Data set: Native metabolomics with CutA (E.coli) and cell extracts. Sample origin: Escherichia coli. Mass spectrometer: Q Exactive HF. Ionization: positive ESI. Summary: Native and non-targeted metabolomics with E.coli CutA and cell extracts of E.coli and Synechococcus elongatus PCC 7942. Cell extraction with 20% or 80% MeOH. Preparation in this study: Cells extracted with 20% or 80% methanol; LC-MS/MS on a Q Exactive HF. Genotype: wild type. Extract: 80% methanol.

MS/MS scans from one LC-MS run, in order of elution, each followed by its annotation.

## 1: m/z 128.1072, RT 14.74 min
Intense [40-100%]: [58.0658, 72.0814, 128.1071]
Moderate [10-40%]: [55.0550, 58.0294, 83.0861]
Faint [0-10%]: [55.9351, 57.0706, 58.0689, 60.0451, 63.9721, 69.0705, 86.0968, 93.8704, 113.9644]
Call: The ion is C7H14NO+. (p = 0.97).
Peak assignments: 128.1071 = precursor | 86.0968 = C5H12N+ | 83.0861 = C6H11+ | 72.0814 = C4H10N+ | 69.0705 = C5H9+ | 60.0451 = C2H6NO+ | 58.0658 = C3H8N+ | 58.0294 = C2H4NO+ | 57.0706 = C4H9+ | 55.0550 = C4H7+

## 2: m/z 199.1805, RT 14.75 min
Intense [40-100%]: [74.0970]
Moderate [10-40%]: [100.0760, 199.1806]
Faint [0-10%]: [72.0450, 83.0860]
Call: Ion C11H23N2O+, likely [M+H]+ of C11H22N2O; structure open. Class: Organic carbonic acids and derivatives. (p = 0.96).
Peak assignments: 199.1806 = precursor | 100.0760 = C5H10NO+ | 83.0860 = C6H11+ | 74.0970 = C4H12N+ | 72.0450 = C3H6NO+
Possible structures for C11H22N2O [M+H]+ (probability): 3-cyclohexyl-1,1-diethylurea, CCN(CC)C(=O)NC1CCCCC1 (0.20) | other (0.80)

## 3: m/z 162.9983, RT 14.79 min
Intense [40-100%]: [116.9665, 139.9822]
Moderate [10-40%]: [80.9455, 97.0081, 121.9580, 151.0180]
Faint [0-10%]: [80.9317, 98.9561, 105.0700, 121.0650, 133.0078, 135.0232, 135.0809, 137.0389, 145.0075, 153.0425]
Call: Not annotated.

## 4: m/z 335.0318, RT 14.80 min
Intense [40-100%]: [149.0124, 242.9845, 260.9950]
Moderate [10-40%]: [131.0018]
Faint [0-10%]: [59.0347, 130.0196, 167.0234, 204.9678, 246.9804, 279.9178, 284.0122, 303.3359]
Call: Unassigned.

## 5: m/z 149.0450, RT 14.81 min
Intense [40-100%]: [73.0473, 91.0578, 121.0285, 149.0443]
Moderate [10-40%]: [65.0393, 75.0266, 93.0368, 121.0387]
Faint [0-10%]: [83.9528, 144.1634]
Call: No confident match or formula.

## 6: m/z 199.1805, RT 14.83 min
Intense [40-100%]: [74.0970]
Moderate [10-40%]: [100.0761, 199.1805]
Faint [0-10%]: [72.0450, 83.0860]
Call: Ion C11H23N2O+, likely [M+H]+ of C11H22N2O; structure open. (p = 0.96).
Peak assignments: 199.1805 = precursor | 100.0761 = C5H10NO+ | 83.0860 = C6H11+ | 74.0970 = C4H12N+ | 72.0450 = C3H6NO+
Possible structures for C11H22N2O [M+H]+ (probability): 3-cyclohexyl-1,1-diethylurea, CCN(CC)C(=O)NC1CCCCC1 (0.20) | other (0.80)

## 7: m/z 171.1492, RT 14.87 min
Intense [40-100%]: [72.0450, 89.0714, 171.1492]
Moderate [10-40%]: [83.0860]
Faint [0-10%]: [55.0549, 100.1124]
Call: Ion C9H19N2O+, likely [M+H]+ of C9H18N2O; structure open. (p = 0.90).
Peak assignments: 171.1492 = precursor | 100.1124 = C6H14N+ | 89.0714 = C3H9N2O+ | 83.0860 = C6H11+ | 72.0450 = C3H6NO+ | 55.0549 = C4H7+
Possible structures for C9H18N2O [M+H]+ (probability): 3-Cyclohexyl-1,1-dimethylurea, CN(C)C(=O)NC1CCCCC1 (0.28) | other (0.72)

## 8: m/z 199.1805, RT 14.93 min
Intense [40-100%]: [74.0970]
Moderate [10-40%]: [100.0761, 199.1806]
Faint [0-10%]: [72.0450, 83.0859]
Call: Ion C11H23N2O+, likely [M+H]+ of C11H22N2O; structure open. Class: Organic carbonic acids and derivatives. (p = 0.96).
Peak assignments: 199.1806 = precursor | 100.0761 = C5H10NO+ | 83.0859 = C6H11+ | 74.0970 = C4H12N+ | 72.0450 = C3H6NO+
Possible structures for C11H22N2O [M+H]+ (probability): 3-cyclohexyl-1,1-diethylurea, CCN(CC)C(=O)NC1CCCCC1 (0.20) | other (0.80)

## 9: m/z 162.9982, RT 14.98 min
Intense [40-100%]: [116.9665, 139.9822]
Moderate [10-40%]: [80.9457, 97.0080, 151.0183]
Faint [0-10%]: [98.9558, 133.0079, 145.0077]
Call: Unknown.

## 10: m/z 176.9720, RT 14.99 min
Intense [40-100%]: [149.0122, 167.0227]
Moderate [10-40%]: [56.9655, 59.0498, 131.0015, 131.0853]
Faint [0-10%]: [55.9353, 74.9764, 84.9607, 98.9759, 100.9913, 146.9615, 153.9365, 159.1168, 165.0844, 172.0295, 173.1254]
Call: No confident match or formula.

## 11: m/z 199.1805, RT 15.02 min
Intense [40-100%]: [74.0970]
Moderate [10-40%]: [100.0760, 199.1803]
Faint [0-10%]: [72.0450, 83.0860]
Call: Ion C11H23N2O+, likely [M+H]+ of C11H22N2O; structure open. (p = 0.96).
Peak assignments: 199.1803 = precursor | 100.0760 = C5H10NO+ | 83.0860 = C6H11+ | 74.0970 = C4H12N+ | 72.0450 = C3H6NO+
Possible structures for C11H22N2O [M+H]+ (probability): 3-cyclohexyl-1,1-diethylurea, CCN(CC)C(=O)NC1CCCCC1 (0.20) | other (0.80)

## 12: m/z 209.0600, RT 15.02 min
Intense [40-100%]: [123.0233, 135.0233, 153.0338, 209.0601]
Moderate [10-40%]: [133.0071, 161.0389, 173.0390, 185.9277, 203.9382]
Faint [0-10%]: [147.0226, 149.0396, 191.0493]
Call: Precursor ion composition C14H9O2+; no structure assigned.

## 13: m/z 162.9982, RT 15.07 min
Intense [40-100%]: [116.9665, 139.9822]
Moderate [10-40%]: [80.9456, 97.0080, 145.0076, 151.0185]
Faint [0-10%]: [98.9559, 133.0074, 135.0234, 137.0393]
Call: Unassigned.

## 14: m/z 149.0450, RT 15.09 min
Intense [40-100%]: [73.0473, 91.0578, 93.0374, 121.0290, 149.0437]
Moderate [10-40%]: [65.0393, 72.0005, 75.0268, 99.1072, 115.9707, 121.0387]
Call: Not annotated.

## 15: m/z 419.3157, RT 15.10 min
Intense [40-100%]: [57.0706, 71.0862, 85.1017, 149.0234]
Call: No confident match or formula.

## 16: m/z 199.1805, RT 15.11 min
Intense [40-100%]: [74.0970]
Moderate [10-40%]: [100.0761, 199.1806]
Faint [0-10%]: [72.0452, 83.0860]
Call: Ion C11H23N2O+, likely [M+H]+ of C11H22N2O; structure open. Class: Organic carbonic acids and derivatives. (p = 0.96).
Peak assignments: 199.1806 = precursor | 100.0761 = C5H10NO+ | 83.0860 = C6H11+ | 74.0970 = C4H12N+ | 72.0452 = C3H6NO+
Possible structures for C11H22N2O [M+H]+ (probability): 3-cyclohexyl-1,1-diethylurea, CCN(CC)C(=O)NC1CCCCC1 (0.20) | other (0.80)

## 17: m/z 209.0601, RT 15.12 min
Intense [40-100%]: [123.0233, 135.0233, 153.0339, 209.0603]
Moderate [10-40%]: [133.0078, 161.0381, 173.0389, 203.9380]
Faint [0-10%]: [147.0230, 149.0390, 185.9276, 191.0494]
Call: Formula only (level 4): ion C14H9O2+; adduct uncertain.

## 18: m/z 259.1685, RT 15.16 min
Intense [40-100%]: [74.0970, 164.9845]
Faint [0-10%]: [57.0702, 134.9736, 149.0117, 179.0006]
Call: Unassigned.

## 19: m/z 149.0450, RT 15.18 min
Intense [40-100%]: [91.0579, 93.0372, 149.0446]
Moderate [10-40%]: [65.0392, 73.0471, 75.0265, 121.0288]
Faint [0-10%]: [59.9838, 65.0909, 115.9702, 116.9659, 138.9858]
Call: Not annotated.

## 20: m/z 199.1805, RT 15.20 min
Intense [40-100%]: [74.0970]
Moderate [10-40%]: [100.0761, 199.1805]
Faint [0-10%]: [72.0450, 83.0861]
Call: Ion C11H23N2O+, likely [M+H]+ of C11H22N2O; structure open. Class: Organic carbonic acids and derivatives. (p = 0.96).
Peak assignments: 199.1805 = precursor | 100.0761 = C5H10NO+ | 83.0861 = C6H11+ | 74.0970 = C4H12N+ | 72.0450 = C3H6NO+
Possible structures for C11H22N2O [M+H]+ (probability): 3-cyclohexyl-1,1-diethylurea, CCN(CC)C(=O)NC1CCCCC1 (0.20) | other (0.80)

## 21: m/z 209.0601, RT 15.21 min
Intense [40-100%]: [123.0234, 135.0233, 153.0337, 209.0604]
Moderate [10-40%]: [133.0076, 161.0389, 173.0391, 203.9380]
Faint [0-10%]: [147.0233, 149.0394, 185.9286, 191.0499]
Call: Level 4: C14H9O2+.

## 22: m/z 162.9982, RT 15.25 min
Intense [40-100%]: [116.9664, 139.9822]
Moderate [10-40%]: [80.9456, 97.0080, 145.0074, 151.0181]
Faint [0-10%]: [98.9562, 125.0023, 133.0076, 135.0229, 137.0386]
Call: Unassigned.

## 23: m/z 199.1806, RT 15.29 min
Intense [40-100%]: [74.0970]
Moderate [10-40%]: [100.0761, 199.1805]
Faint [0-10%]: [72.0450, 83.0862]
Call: Ion C11H23N2O+, likely [M+H]+ of C11H22N2O; structure open. (p = 0.96).
Peak assignments: 199.1805 = precursor | 100.0761 = C5H10NO+ | 83.0862 = C6H11+ | 74.0970 = C4H12N+ | 72.0450 = C3H6NO+
Possible structures for C11H22N2O [M+H]+ (probability): 3-cyclohexyl-1,1-diethylurea, CCN(CC)C(=O)NC1CCCCC1 (0.20) | other (0.80)

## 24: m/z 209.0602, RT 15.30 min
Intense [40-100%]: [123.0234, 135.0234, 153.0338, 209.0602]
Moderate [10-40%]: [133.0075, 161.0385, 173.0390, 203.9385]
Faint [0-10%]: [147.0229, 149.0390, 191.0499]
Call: Precursor ion composition C14H9O2+; no structure assigned.

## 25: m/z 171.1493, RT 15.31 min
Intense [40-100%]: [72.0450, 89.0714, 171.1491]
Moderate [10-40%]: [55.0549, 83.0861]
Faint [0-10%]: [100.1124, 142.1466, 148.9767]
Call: Ion C9H19N2O+, likely [M+H]+ of C9H18N2O; structure open. (p = 0.90).
Peak assignments: 171.1491 = precursor | 100.1124 = C6H14N+ | 89.0714 = C3H9N2O+ | 83.0861 = C6H11+ | 72.0450 = C3H6NO+ | 55.0549 = C4H7+
Possible structures for C9H18N2O [M+H]+ (probability): 3-Cyclohexyl-1,1-dimethylurea, CN(C)C(=O)NC1CCCCC1 (0.28) | other (0.72)
